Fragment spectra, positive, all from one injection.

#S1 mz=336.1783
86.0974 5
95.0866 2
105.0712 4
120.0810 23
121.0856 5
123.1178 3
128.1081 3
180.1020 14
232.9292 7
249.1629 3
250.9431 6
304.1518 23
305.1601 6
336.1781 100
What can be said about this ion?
The ion is C16H27NNaO5+. Another ion of the same compound would help confirm this. Estimated probability 0.90. Retention 220 s.
Fragment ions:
336.1781 precursor
305.1601 C15H24NNaO4+•
304.1518 C15H23NNaO4+ (CH4O lost)
180.1020 C10H14NO2+ (C6H13NaO3 lost)
128.1081 C7H14NO+
123.1178 C9H15+
120.0810 C8H10N+
95.0866 C7H11+
86.0974 C5H12N+

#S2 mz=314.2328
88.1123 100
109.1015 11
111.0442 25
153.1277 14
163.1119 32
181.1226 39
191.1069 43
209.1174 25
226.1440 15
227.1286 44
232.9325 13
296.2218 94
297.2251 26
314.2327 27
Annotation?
Best ion formula, uncertain: C17H32NO4+. Estimated probability 0.81. Retention 225 s.
Fragment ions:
314.2327 precursor
296.2218 C17H30NO3+ (H2O lost)
227.1286 C12H19O4+ (C5H13N lost)
226.1440 C12H20NO3+ (C5H12O lost)
181.1226 C11H17O2+ (C6H15NO2 lost)
163.1119 C11H15O+ (C6H17NO3 lost)
153.1277 C10H17O+ (C7H15NO3 lost)
111.0442 C6H7O2+
109.1015 C8H13+
88.1123 C5H14N+

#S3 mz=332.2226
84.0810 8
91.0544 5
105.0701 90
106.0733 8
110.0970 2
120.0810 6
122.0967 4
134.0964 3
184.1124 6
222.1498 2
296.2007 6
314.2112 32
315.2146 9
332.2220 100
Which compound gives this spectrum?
The ion is C20H30NO3+. Estimated probability 0.99. Retention 206 s.
Fragment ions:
332.2220 precursor
314.2112 C20H28NO2+ (H2O lost)
296.2007 C20H26NO+ (2 H2O lost)
184.1124 C13H14N+ (C7H16O3 lost)
122.0967 C8H12N+
120.0810 C8H10N+
105.0701 C8H9+
91.0544 C7H7+
84.0810 C5H10N+

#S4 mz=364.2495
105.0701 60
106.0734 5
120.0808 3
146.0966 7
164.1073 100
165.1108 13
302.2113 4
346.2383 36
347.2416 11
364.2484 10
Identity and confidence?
Best ion formula, uncertain: C21H34NO4+. Estimated probability 0.65. Retention 219 s.
Fragment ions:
364.2484 precursor
346.2383 C21H32NO3+ (H2O lost)
302.2113 C19H28NO2+ (C2H6O2 lost)
164.1073 C10H14NO+
146.0966 C10H12N+
105.0701 C8H9+

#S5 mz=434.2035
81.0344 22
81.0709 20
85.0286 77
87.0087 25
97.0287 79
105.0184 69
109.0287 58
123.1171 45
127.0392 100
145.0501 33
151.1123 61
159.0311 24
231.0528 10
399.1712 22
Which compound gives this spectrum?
The ion is C19H32NO10+. Estimated probability 1.00. Retention 226 s.
Fragment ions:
231.0528 C12H9NO4+•
159.0311 C9H5NO2+•
151.1123 C10H15O+
145.0501 C6H9O4+
127.0392 C6H7O3+
123.1171 C9H15+
109.0287 C6H5O2+
105.0184 C3H5O4+
97.0287 C5H5O2+
87.0087 C3H3O3+
85.0286 C4H5O2+
81.0709 C6H9+
81.0344 C5H5O+

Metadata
Species: Zea mays
Mass spectrometer: Q-Exactive
Preparation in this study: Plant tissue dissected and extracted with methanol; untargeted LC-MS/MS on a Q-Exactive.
Material: corn plant tissue
Treatment: untreated control
Extract: methanol
Dataset: Corn-Bacillus Interaction V
